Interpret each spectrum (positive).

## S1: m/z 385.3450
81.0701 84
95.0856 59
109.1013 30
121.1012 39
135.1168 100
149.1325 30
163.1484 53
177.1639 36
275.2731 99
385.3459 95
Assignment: The ion is C27H45O+. Estimated probability 0.97. RT 6.2 min.
Peaks: 385.3459: C27H45O+ precursor; 275.2731: C20H35+; 177.1639: C13H21+; 163.1484: C12H19+; 149.1325: C11H17+; 135.1168: C10H15+; 109.1013: C8H13+; 95.0856: C7H11+; 81.0701: C6H9+

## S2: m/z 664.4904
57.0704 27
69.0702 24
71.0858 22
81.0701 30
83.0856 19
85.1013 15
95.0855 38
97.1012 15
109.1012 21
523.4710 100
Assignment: Fragments are those of a phosphatidylethanolamine. Mass fits PE 30:0, C35H70NO8P, as [M+H]+. RT 7.7 min.
Peaks: 523.4710: C33H63O4+; 109.1012: C8H13+; 97.1012: C7H13+; 95.0855: C7H11+; 85.1013: C6H13+; 83.0856: C6H11+; 81.0701: C6H9+; 71.0858: C5H11+; 69.0702: C5H9+; 57.0704: C4H9+

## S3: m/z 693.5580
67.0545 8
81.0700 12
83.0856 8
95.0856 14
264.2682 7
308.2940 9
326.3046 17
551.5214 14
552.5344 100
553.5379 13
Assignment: C37H78N2O7P+; most likely C37H77N2O7P as [M+H]+. No structure assigned. Estimated probability 0.94. RT 7.7 min.
Peaks: 552.5344: C35H70NO3+; 326.3046: C20H40NO2+; 308.2940: C20H38NO+; 264.2682: C18H34N+; 95.0856: C7H11+; 83.0856: C6H11+; 81.0700: C6H9+; 67.0545: C5H7+

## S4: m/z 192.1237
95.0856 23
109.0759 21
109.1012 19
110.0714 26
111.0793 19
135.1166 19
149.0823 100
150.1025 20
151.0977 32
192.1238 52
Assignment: The ion is C9H14N5+. Estimated probability 0.99. RT 6.5 min.
Peaks: 192.1238: C9H14N5+ precursor; 151.0977: C7H11N4+ (C2H3N lost); 150.1025: C8H12N3+ (CH2N2 lost); 149.0823: C7H9N4+ (C2H5N lost); 110.0714: C5H8N3+ (C4H6N2 lost); 109.0759: C6H9N2+ (C3H5N3 lost)

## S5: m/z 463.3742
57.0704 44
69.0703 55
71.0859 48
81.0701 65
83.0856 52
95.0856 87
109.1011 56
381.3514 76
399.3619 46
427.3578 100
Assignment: C29H51O4+; most likely C29H50O4 as [M+H]+. No structure assigned. Estimated probability 0.97. RT 6.1 min.
Peaks: 427.3578: C29H47O2+ (2 H2O lost); 399.3619: C28H47O+ (CH2O2 + H2O lost); 381.3514: C28H45+ (CH6O4 lost); 109.1011: C8H13+; 95.0856: C7H11+; 83.0856: C6H11+; 81.0701: C6H9+; 71.0859: C5H11+; 69.0703: C5H9+; 57.0704: C4H9+
Structure candidates for C29H50O4 [M+H]+, most likely first: CCC(CCC(C)C1CCC2C3COC(=O)C4CC(O)C(O)CC4(C)C3CCC12C)C(C)C (0.06); CC(C)C(C)C(C)CC(C)(O)C1=CCC2C3CC(O)C4(O)CC(O)CCC4(C)C3CCC12C (0.04); none of these (0.90)

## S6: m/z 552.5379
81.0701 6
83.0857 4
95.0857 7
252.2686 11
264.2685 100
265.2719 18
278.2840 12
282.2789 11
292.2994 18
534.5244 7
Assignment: C35H70NO3+; most likely C35H69NO3 as [M+H]+. No structure assigned. Class: Sphingolipids. Estimated probability 0.94. RT 6.1 min.
Peaks: 534.5244: C35H68NO2+ (H2O lost); 292.2994: C20H38N+; 282.2789: C18H36NO+; 278.2840: C19H36N+; 264.2685: C18H34N+; 252.2686: C17H34N+; 95.0857: C7H11+; 83.0857: C6H11+; 81.0701: C6H9+

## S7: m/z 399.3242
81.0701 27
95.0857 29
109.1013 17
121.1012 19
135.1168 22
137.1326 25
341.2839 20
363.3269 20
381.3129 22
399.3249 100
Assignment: Best ion formula, uncertain: C27H43O2+. Estimated probability 0.76. RT 5.8 min.
Peaks: 399.3249: C27H43O2+ precursor; 381.3129: C27H41O+ (H2O lost); 341.2839: C24H37O+ (C3H6O lost); 137.1326: C10H17+; 135.1168: C10H15+; 109.1013: C8H13+; 95.0857: C7H11+; 81.0701: C6H9+

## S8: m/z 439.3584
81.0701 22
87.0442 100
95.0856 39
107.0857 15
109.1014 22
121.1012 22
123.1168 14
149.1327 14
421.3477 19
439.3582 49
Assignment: The ion is C30H47O2+. Estimated probability 1.00. RT 6.2 min.
Peaks: 439.3582: C30H47O2+ precursor; 421.3477: C30H45O+ (H2O lost); 149.1327: C11H17+; 123.1168: C9H15+; 109.1014: C8H13+; 107.0857: C8H11+; 95.0856: C7H11+; 87.0442: C4H7O2+; 81.0701: C6H9+

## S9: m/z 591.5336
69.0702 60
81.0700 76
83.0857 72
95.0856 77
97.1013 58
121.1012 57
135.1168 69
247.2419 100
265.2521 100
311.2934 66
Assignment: C38H71O4+; most likely C38H72O5 as [M+H-H2O]+. No structure assigned. Estimated probability 0.92. RT 6.1 min.
Peaks: 311.2934: C20H39O2+; 265.2521: C18H33O+; 247.2419: C18H31+; 135.1168: C10H15+; 97.1013: C7H13+; 95.0856: C7H11+; 83.0857: C6H11+; 81.0700: C6H9+; 69.0702: C5H9+

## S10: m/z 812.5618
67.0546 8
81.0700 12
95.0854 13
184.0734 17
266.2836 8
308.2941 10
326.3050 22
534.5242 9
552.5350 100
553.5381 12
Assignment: C41H83NO12P+; most likely C41H82NO12P as [M+H]+. No structure assigned. Estimated probability 0.95. RT 7.7 min.
Peaks: 552.5350: C35H70NO3+; 534.5242: C35H68NO2+; 326.3050: C20H40NO2+; 308.2941: C20H38NO+; 266.2836: C18H36N+; 184.0734: C5H15NO4P+; 95.0854: C7H11+; 81.0700: C6H9+; 67.0546: C5H7+

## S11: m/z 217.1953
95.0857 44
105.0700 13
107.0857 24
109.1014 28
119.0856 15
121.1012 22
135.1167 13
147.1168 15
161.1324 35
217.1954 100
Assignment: The ion is C16H25+. Estimated probability 1.00. RT 6.1 min.
Peaks: 217.1954: C16H25+ precursor; 161.1324: C12H17+ (C4H8 lost); 147.1168: C11H15+ (C5H10 lost); 135.1167: C10H15+ (C6H10 lost); 119.0856: C9H11+ (C7H14 lost); 109.1014: C8H13+; 107.0857: C8H11+; 105.0700: C8H9+; 95.0857: C7H11+

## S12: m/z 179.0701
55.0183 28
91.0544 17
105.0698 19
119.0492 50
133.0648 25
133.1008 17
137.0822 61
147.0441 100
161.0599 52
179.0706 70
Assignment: The ion is C10H11O3+. Estimated probability 1.00. RT 8.5 min.
Peaks: 179.0706: C10H11O3+ precursor; 161.0599: C10H9O2+ (H2O lost); 147.0441: C9H7O2+ (CH4O lost); 133.0648: C9H9O+ (CH2O2 lost); 119.0492: C8H7O+ (C2H4O2 lost); 105.0698: C8H9+ (C2H2O3 lost); 91.0544: C7H7+ (C3H4O3 lost); 55.0183: C3H3O+

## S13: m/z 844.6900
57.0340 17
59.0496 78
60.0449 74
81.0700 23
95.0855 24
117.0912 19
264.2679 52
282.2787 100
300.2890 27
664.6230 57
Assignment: C48H94NO10+; most likely C48H93NO10 as [M+H]+. No structure assigned. Estimated probability 0.93. RT 6.8 min.
Peaks: 664.6230: C42H82NO4+; 300.2890: C18H38NO2+; 282.2787: C18H36NO+; 264.2679: C18H34N+; 117.0912: C6H13O2+; 95.0855: C7H11+; 81.0700: C6H9+; 60.0449: C2H6NO+; 59.0496: C3H7O+; 57.0340: C3H5O+

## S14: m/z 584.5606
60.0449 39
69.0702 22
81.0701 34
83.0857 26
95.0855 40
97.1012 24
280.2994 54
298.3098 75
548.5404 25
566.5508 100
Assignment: C36H74NO4+; most likely C36H73NO4 as [M+H]+. No structure assigned. Estimated probability 0.98. RT 5.8 min.
Peaks: 566.5508: C36H72NO3+ (H2O lost); 548.5404: C36H70NO2+ (2 H2O lost); 298.3098: C19H40NO+; 280.2994: C19H38N+; 97.1012: C7H13+; 95.0855: C7H11+; 83.0857: C6H11+; 81.0701: C6H9+; 69.0702: C5H9+; 60.0449: C2H6NO+

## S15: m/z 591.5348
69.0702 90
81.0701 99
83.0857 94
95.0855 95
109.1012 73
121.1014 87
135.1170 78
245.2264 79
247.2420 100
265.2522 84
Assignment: C38H71O4+; most likely C38H72O5 as [M+H-H2O]+. No structure assigned. Class: Glycerolipids. Estimated probability 0.92. RT 6.4 min.
Peaks: 265.2522: C18H33O+; 247.2420: C18H31+; 245.2264: C18H29+; 135.1170: C10H15+; 109.1012: C8H13+; 95.0855: C7H11+; 83.0857: C6H11+; 81.0701: C6H9+; 69.0702: C5H9+

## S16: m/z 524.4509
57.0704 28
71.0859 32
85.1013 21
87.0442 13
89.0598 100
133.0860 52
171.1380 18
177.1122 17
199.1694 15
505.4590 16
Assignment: C28H62NO7+; most likely C28H58O7 as [M+NH4]+. No structure assigned. Estimated probability 0.95. RT 5.9 min.
Peaks: 199.1694: C12H23O2+; 171.1380: C10H19O2+; 87.0442: C4H7O2+; 85.1013: C6H13+; 71.0859: C5H11+; 57.0704: C4H9+
Structure candidates for C28H58O7 [M+NH4]+, most likely first: CCCCCCCCCCCCCCCCOCCOCCOCCOCCOCCOCCO (0.49); none of these (0.51)

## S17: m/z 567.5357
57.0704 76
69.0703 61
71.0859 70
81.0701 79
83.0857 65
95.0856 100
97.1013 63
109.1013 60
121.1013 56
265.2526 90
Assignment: The ion is C36H71O4+. Estimated probability 0.95. RT 6.2 min.
Peaks: 265.2526: C18H33O+; 109.1013: C8H13+; 97.1013: C7H13+; 95.0856: C7H11+; 83.0857: C6H11+; 81.0701: C6H9+; 71.0859: C5H11+; 69.0703: C5H9+; 57.0704: C4H9+

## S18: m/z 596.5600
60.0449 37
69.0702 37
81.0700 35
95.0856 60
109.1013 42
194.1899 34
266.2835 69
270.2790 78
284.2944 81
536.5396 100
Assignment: C37H74NO4+; most likely C37H73NO4 as [M+H]+. No structure assigned. Estimated probability 0.92. RT 7.3 min.
Peaks: 536.5396: C35H70NO2+ (C2H4O2 lost); 284.2944: C18H38NO+; 270.2790: C17H36NO+; 266.2835: C18H36N+; 194.1899: C13H24N+; 109.1013: C8H13+; 95.0856: C7H11+; 81.0700: C6H9+; 69.0702: C5H9+; 60.0449: C2H6NO+

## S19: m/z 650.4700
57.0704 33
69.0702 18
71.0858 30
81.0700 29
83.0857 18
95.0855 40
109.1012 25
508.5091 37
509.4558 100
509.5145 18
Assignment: C34H69NO8P+; most likely C34H68NO8P as [M+H]+. No structure assigned. Class: Glycerophospholipids. Estimated probability 0.98. RT 7.7 min.
Peaks: 509.4558: C32H61O4+; 508.5091: C33H66NO2+; 109.1012: C8H13+; 95.0855: C7H11+; 83.0857: C6H11+; 81.0700: C6H9+; 71.0858: C5H11+; 69.0702: C5H9+; 57.0704: C4H9+

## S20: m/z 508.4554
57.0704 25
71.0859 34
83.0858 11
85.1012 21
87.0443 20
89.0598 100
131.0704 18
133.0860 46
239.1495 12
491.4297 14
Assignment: C28H62NO6+; most likely C28H58O6 as [M+NH4]+. No structure assigned. Estimated probability 0.90. RT 6.3 min.
Peaks: 491.4297: C28H59O6+ (NH3 lost); 239.1495: C10H23O6+; 131.0704: C6H11O3+; 87.0443: C4H7O2+; 85.1012: C6H13+; 83.0858: C6H11+; 71.0859: C5H11+; 57.0704: C4H9+
Structure candidates for C28H58O6 [M+NH4]+, most likely first: 2-[2-[2-[2-(2-octadecoxyethoxy)ethoxy]ethoxy]ethoxy]ethanol, CCCCCCCCCCCCCCCCCCOCCOCCOCCOCCOCCO (0.49); none of these (0.51)

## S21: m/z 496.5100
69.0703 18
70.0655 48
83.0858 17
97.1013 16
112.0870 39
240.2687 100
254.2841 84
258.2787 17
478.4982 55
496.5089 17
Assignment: C32H66NO2+; most likely C32H65NO2 as [M+H]+. No structure assigned. Estimated probability 0.83. RT 6.1 min.
Peaks: 496.5089: C32H66NO2+ precursor; 478.4982: C32H64NO+ (H2O lost); 258.2787: C16H36NO+; 254.2841: C17H36N+; 240.2687: C16H34N+; 97.1013: C7H13+; 83.0858: C6H11+; 70.0655: C4H8N+; 69.0703: C5H9+

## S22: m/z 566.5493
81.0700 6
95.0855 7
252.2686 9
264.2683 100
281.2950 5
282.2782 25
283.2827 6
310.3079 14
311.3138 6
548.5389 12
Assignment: Lipid: Cer 18:1;O2/18:0 (C36H71NO3, [M+H]+). Double-bond positions are not determined. RT 7.0 min.
Peaks: 548.5389: C36H70NO2+ (H2O lost); 282.2782: C18H36NO+; 264.2683: C18H34N+; 252.2686: C17H34N+; 95.0855: C7H11+; 81.0700: C6H9+

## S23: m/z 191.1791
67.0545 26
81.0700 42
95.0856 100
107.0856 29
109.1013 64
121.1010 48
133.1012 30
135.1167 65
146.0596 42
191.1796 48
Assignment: The ion is C14H23+. Estimated probability 1.00. RT 9.0 min.
Peaks: 191.1796: C14H23+ precursor; 135.1167: C10H15+ (C4H8 lost); 109.1013: C8H13+ (C6H10 lost); 107.0856: C8H11+ (C6H12 lost); 95.0856: C7H11+ (C7H12 lost); 81.0700: C6H9+; 67.0545: C5H7+

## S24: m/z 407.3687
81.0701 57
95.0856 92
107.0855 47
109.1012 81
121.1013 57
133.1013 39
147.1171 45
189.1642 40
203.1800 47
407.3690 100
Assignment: The ion is C30H47+. Estimated probability 0.97. RT 6.1 min.
Peaks: 407.3690: C30H47+ precursor; 203.1800: C15H23+; 189.1642: C14H21+; 147.1171: C11H15+; 109.1012: C8H13+; 107.0855: C8H11+; 95.0856: C7H11+; 81.0701: C6H9+

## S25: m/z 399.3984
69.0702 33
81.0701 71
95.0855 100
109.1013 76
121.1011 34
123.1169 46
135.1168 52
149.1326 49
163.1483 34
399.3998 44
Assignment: The ion is C29H51+. Class: Steroids and steroid derivatives. Estimated probability 0.92. RT 6.6 min.
Peaks: 399.3998: C29H51+ precursor; 163.1483: C12H19+; 149.1326: C11H17+; 135.1168: C10H15+; 123.1169: C9H15+; 109.1013: C8H13+; 95.0855: C7H11+; 81.0701: C6H9+; 69.0702: C5H9+

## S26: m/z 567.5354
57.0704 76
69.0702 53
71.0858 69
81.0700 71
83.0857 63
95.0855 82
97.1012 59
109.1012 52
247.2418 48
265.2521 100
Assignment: The ion is C36H71O4+. Estimated probability 0.95. RT 5.8 min.
Peaks: 265.2521: C18H33O+; 247.2418: C18H31+; 109.1012: C8H13+; 97.1012: C7H13+; 95.0855: C7H11+; 83.0857: C6H11+; 81.0700: C6H9+; 71.0858: C5H11+; 69.0702: C5H9+; 57.0704: C4H9+

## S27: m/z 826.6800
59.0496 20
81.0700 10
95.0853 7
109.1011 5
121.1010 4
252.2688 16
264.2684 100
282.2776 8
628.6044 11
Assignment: C48H92NO9+; most likely C48H91NO9 as [M+H]+. No structure assigned. Estimated probability 0.94. RT 7.2 min.
Peaks: 628.6044: C42H78NO2+; 282.2776: C18H36NO+; 264.2684: C18H34N+; 252.2688: C17H34N+; 109.1011: C8H13+; 95.0853: C7H11+; 81.0700: C6H9+; 59.0496: C3H7O+

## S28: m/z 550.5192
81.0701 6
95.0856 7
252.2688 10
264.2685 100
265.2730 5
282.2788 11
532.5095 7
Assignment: [M+H]+ of Cer 18:1;O2/17:1, C35H67NO3 (rule-based lipid annotation). RT 6.0 min.
Peaks: 532.5095: C35H66NO2+ (H2O lost); 282.2788: C18H36NO+; 264.2685: C18H34N+; 252.2688: C17H34N+; 95.0856: C7H11+; 81.0701: C6H9+

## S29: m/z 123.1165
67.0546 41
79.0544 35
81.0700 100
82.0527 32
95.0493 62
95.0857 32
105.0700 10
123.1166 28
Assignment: The ion is C9H15+. Estimated probability 0.98. RT 8.8 min.
Peaks: 123.1166: C9H15+ precursor; 95.0857: C7H11+ (C2H4 lost); 81.0700: C6H9+ (C3H6 lost); 79.0544: C6H7+ (C3H8 lost); 67.0546: C5H7+ (C4H8 lost)

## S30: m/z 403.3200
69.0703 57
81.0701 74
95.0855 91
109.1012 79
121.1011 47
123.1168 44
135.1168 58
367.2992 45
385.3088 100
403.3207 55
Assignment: Level 3: related to the [M+H-H2O]+ ion of cholestan-6-oxo-3,5-diol (LMST01010126), CC(C)CCCC(C)C1CCC2C3CC(=O)C4(O)CC(O)CCC4(C)C3CCC12C, with +O -CH2 (+1.9793 Da). That gives C26H43O3+. The formula is firmer than the structure. RT 5.8 min.
Peaks: 403.3207: C26H43O3+ precursor; 385.3088: C26H41O2+ (H2O lost); 367.2992: C26H39O+ (2 H2O lost); 135.1168: C10H15+; 123.1168: C9H15+; 109.1012: C8H13+; 95.0855: C7H11+; 81.0701: C6H9+; 69.0703: C5H9+

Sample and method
Organism or sample type: Homo sapiens
Mass spectrometer: Q Exactive
Preparation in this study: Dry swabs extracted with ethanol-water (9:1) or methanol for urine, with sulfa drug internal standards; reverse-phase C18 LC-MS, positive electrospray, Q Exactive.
Extract: ethanol-water (9:1)
Method: C18 positive ESI, Q Exactive
Material: anal region
Clinical group: healthy
Project: Amerindians UrbanizationGradient
Tags: feces, urine, skin, urban
MassIVE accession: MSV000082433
